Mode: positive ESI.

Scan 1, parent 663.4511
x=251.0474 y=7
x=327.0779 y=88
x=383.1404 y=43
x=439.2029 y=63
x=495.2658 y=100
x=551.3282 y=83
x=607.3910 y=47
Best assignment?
Unassigned. Retention 14.7 min.

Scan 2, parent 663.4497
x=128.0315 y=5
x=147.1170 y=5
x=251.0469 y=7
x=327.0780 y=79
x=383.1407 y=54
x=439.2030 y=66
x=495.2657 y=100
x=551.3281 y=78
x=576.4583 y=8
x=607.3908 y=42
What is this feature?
Unknown. Retention 14.7 min.

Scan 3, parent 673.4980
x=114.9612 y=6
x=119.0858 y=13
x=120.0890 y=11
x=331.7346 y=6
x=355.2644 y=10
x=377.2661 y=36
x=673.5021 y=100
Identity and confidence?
Unassigned. Retention 14.8 min.

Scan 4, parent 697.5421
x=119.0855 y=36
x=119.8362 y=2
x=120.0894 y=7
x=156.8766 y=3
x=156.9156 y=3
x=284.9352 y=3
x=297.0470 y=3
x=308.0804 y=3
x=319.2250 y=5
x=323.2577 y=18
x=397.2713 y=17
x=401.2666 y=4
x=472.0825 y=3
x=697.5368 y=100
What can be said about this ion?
No annotation. Retention 14.9 min.

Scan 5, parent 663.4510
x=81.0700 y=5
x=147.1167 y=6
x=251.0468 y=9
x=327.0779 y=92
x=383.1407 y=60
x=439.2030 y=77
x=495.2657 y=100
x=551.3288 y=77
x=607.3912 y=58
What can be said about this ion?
No annotation. Retention 15.0 min.

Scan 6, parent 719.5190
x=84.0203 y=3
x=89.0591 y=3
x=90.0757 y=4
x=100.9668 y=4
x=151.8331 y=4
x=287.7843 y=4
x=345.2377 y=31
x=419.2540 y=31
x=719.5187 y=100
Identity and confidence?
No confident match or formula. Retention 15.2 min.

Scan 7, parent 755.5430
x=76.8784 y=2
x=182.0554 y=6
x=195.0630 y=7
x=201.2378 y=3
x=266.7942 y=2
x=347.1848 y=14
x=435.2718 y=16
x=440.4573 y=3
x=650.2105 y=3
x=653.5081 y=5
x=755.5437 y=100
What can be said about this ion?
Unassigned. Retention 15.3 min.

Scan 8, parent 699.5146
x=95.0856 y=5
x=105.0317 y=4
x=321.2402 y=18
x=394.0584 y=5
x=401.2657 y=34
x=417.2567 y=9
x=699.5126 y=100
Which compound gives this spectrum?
Unassigned. Retention 15.3 min.

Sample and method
Organisms in the study include: Homo sapiens, Solanum lycopersicum
Acquired on: Q Exactive
Sample: extract: 70/30 methanol/water, SPE; group: mixture percent fecal 1_fecal 2_tomato_serum: 50_50_0_0; method: C18-polar chromatography, positive mode, Q Exactive; material: mixture of extracts
Title: Gradient benchmark dataset for ordination methods (q-Orbitrap data only)
Repository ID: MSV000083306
